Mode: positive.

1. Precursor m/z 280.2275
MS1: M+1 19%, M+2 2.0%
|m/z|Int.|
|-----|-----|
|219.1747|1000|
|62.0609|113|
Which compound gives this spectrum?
C17H30NO2+; most likely C17H29NO2 as [M+H]+. No structure assigned. Likely class: Benzene and substituted derivatives. Confidence 0.99. Observed at 52 s. Collision energy 27.5.
Candidates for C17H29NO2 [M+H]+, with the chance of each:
2,6-ditert-butyl-4-[(2-hydroxyethylamino)methyl]phenol, CC(C)(C)c1cc(CNCCO)cc(C(C)(C)C)c1O (18%)
not listed (82%)
Peak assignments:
219.1747 C15H23O+
62.0609 C2H8NO+

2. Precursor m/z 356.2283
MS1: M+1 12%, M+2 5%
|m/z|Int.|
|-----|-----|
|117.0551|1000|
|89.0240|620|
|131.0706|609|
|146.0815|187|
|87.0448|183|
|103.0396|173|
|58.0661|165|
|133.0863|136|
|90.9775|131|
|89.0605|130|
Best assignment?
C15H34NO8+; most likely C15H30O8 as [M+NH4]+. No structure assigned. Confidence 0.97. Observed at 54 s. Collision energy 27.5.
Candidates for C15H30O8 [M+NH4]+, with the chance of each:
CCOC(=O)COCCOCCOCCOCCOCCOC (26%)
not listed (74%)
Peak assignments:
133.0863 C6H13O3+
131.0706 C6H11O3+
117.0551 C5H9O3+
103.0396 C4H7O3+
89.0605 C4H9O2+
89.0240 C3H5O3+
87.0448 C4H7O2+

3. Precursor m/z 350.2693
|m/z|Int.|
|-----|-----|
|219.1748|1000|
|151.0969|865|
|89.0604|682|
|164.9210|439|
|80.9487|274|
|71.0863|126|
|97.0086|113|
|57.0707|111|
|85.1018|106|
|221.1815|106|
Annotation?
Composition C21H36NO3+; not identified further. Confidence 0.94. Observed at 62 s. Collision energy 27.5.
Peak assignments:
219.1748 C15H23O+
85.1018 C6H13+
71.0863 C5H11+
57.0707 C4H9+

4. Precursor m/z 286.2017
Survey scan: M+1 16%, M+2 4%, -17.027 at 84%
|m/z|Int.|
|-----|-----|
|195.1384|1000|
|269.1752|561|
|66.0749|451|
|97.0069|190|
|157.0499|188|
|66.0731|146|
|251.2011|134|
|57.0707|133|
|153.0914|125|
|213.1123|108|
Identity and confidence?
C15H28NO4+; most likely C15H24O4 as [M+NH4]+. No structure assigned. Confidence 0.94. Observed at 71 s. Collision energy 27.5.
Peak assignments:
269.1752 C15H25O4+
213.1123 C11H17O4+
195.1384 C12H19O2+
157.0499 C7H9O4+
153.0914 C9H13O2+
57.0707 C4H9+

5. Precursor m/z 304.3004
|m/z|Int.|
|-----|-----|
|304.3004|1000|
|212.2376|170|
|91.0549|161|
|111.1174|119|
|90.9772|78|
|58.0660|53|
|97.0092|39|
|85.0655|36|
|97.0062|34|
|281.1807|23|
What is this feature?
Composition C21H38N+; not identified further. Likely class: Benzene and substituted derivatives. Confidence 1.00. Observed at 86 s. Collision energy 27.5.
Peak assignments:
304.3004 C21H38N+ precursor
212.2376 C14H30N+
111.1174 C8H15+
91.0549 C7H7+
58.0660 C3H8N+

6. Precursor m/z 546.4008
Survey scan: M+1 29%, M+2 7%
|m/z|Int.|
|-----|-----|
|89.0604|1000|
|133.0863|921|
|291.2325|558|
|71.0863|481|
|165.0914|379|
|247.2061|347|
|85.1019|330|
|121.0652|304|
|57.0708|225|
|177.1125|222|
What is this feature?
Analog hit: Nonoxynol-9 | CCCCCCCCCc1ccc(OCCOCCOCCOCCOCCOCCOCCOCCOCCO)cc1 | [M+NH4]+ | delta -88.0524 | -C4H8O2. Likely C29H52O8, observed as [M+NH4]+. The formula is firmer than the structure. Observed at 140 s. Collision energy 27.5.
Peak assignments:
291.2325 C19H31O2+
247.2061 C17H27O+
165.0914 C10H13O2+
121.0652 C8H9O+
85.1019 C6H13+
71.0863 C5H11+
57.0708 C4H9+

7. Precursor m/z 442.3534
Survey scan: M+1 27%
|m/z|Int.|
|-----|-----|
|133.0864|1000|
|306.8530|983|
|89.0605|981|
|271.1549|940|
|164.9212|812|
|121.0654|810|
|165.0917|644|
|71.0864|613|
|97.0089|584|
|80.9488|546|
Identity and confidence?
Composition C25H48NO5+; not identified further. Confidence 0.94. Observed at 155 s. Collision energy 27.5.
Peak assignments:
271.1549 C14H23O5+
165.0917 C10H13O2+
121.0654 C8H9O+
71.0864 C5H11+

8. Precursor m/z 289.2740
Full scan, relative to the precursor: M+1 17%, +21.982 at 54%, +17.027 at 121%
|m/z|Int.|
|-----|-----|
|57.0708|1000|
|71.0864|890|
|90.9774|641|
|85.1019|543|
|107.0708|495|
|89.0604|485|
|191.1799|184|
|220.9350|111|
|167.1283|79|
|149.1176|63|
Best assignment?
C17H37O3+; most likely C17H36O3 as [M+H]+. No structure assigned. Likely class: Organooxygen compounds. Confidence 0.98. Observed at 211 s. Collision energy 27.5.
Candidates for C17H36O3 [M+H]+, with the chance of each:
2-(2-tridecoxyethoxy)ethanol, CCCCCCCCCCCCCOCCOCCO (30%)
2-[2-(11-methyldodecoxy)ethoxy]ethanol, CC(C)CCCCCCCCCCOCCOCCO (4%)
not listed (66%)
Peak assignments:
191.1799 C14H23+
149.1176 C7H17O3+
107.0708 C4H11O3+
85.1019 C6H13+
71.0864 C5H11+
57.0708 C4H9+

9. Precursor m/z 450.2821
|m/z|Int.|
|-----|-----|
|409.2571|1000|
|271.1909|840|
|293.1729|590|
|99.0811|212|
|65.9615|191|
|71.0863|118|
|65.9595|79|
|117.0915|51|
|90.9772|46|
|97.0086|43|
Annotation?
Composition C23H41NNaO6+; not identified further. Another ion of the same compound would help confirm this. Confidence 0.94. Observed at 241 s. Collision energy 27.5.
Peak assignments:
409.2571 C21H38NaO6+
293.1729 C15H26NaO4+
271.1909 C15H27O4+
117.0915 C6H13O2+
99.0811 C6H11O+
71.0863 C5H11+

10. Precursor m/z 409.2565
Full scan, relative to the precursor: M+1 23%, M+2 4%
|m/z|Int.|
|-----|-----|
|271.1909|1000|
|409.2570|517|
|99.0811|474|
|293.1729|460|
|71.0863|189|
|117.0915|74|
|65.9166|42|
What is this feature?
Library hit: Tricaproin (C6:0); C21H38O6; [M+Na]+; CCCCCC(=O)OCC(COC(=O)CCCCC)OC(=O)CCCCC. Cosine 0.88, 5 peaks. Observed at 245 s. Collision energy 27.5.
Peak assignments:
409.2570 C21H38NaO6+ precursor
293.1729 C15H26NaO4+
271.1909 C15H27O4+
99.0811 C6H11O+ from *C(=O)CCCCC
71.0863 C5H11+ from *CCCCC

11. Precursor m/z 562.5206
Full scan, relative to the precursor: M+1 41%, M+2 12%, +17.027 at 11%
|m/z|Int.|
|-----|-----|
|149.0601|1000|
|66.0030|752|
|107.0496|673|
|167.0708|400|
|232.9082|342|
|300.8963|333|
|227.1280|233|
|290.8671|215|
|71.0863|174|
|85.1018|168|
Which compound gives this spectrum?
C36H68NO3+; most likely C36H64O3 as [M+NH4]+. No structure assigned. Confidence 0.97. Observed at 821 s. Collision energy 27.5.
Candidates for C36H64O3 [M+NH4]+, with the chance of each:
CCCCCCCCCCCCCCCCCCCCCCCCCCCOC(=O)CCc1ccc(O)cc1 (in silico) (9%)
nonadecyl 3-(3,5-ditert-butyl-4-hydroxyphenyl)propanoate, CCCCCCCCCCCCCCCCCCCOC(=O)CCc1cc(C(C)(C)C)c(O)c(C(C)(C)C)c1 (in silico) (4%)
CCCCCCCCCCCCCCCCCCOC(=O)CCc1cc(C(C)(C)C)c(O)c(C(C)(C)CC)c1 (3%)
CCCCCCCCCCCCCCCCCC(C)OC(=O)CCc1cc(C(C)(C)C)c(O)c(C(C)(C)C)c1 (3%)
not listed (81%)
Peak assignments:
167.0708 C9H11O3+
149.0601 C9H9O2+
107.0496 C7H7O+
85.1018 C6H13+
71.0863 C5H11+

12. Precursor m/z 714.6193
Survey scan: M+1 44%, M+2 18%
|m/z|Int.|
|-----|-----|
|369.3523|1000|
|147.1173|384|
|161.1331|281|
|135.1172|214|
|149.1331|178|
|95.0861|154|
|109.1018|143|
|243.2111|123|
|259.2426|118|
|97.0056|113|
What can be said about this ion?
cholesteryl ester; CE 22:6; C49H76O2; [M+NH4]+. Observed at 1224 s. Collision energy 27.5.
Peak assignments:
369.3523 C27H45+
259.2426 C19H31+
243.2111 C18H27+
161.1331 C12H17+
149.1331 C11H17+
147.1173 C11H15+
135.1172 C10H15+
109.1018 C8H13+
95.0861 C7H11+

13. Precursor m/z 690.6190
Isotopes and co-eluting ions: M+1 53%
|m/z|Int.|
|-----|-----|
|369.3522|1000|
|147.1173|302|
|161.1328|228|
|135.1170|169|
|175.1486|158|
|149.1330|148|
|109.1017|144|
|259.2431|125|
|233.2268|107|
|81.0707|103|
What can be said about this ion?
CE 20:4, C47H76O2, [M+NH4]+; cholesteryl ester by its class-specific fragments. Observed at 1257 s. Collision energy 27.5.
Peak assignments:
369.3522 C27H45+
259.2431 C19H31+
233.2268 C17H29+
175.1486 C13H19+
161.1328 C12H17+
149.1330 C11H17+
147.1173 C11H15+
135.1170 C10H15+
109.1017 C8H13+
81.0707 C6H9+

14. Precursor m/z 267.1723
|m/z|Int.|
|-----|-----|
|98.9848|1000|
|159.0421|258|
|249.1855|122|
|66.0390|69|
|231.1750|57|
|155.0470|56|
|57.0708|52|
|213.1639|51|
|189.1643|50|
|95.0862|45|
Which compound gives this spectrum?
C12H28O4P+; most likely C12H27O4P as [M+H]+. No structure assigned. Likely class: Organic phosphoric acids and derivatives. Confidence 0.90. Observed at 1270 s. Collision energy 27.5.
Candidates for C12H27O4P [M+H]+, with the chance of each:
Tributyl phosphate, CCCCOP(=O)(OCCCC)OCCCC (35%)
Triisobutyl phosphate, CC(C)COP(=O)(OCC(C)C)OCC(C)C (9%)
not listed (56%)
Peak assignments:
155.0470 C4H12O4P+
98.9848 H4O4P+
95.0862 C7H11+
57.0708 C4H9+

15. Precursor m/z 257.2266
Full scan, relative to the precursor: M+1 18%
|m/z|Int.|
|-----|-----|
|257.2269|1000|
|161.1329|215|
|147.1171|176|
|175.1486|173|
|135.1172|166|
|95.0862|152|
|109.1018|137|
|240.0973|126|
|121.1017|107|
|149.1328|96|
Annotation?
Composition C19H29+; not identified further. Likely class: Steroids and steroid derivatives. Confidence 1.00. Observed at 1360 s. Collision energy 27.5.
Candidates, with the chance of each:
Androstane-3,17-diol, CC12CCC3C(CCC4CC(O)CCC43C)C1CCC2O as [M+H-2H2O]+ (17%)
CC12CCCC1C1CC=C3CC(O)CCC3(C)C1CC2 as [M+H-H2O]+ (9%)
CC12CCCC=C1CCC1C2CCC2(C)C(O)CCC12 as [M+H-H2O]+ (9%)
not listed (65%)
Peak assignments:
257.2269 C19H29+ precursor
175.1486 C13H19+
161.1329 C12H17+
149.1328 C11H17+
147.1171 C11H15+
135.1172 C10H15+
121.1017 C9H13+
109.1018 C8H13+
95.0862 C7H11+

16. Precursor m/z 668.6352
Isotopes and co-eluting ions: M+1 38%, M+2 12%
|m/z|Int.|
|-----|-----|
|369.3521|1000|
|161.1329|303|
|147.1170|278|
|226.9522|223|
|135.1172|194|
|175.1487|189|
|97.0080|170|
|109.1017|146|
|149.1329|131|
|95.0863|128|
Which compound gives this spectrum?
Lipid: CE 18:1 (C45H78O2, [M+NH4]+). Observed at 1363 s. Collision energy 27.5.
Peak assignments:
369.3521 C27H45+
175.1487 C13H19+
161.1329 C12H17+
149.1329 C11H17+
147.1170 C11H15+
135.1172 C10H15+
109.1017 C8H13+
95.0863 C7H11+

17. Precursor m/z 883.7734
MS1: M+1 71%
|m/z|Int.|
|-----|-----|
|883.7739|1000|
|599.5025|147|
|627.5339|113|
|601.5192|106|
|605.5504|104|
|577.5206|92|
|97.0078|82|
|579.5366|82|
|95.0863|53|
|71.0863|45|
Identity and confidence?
C55H104NaO6+; most likely C55H104O6 as [M+Na]+. No structure assigned. Likely class: Glycerolipids. Confidence 0.93. Observed at 1376 s. Collision energy 27.5.
Peak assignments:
883.7739 C55H104NaO6+ precursor
627.5339 C39H72NaO4+
599.5025 C37H68NaO4+
579.5366 C37H71O4+
577.5206 C37H69O4+
95.0863 C7H11+
71.0863 C5H11+

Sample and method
Organism or sample type: Homo sapiens
MS platform: Thermo Q Exactive Orbitrap
Method: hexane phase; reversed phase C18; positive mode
Extract: hexane phase
Strain: TERT-hWA
Treatment: adipogenic differentiation cocktail
Time: day 0
Material: Adipocyte spheroids
Data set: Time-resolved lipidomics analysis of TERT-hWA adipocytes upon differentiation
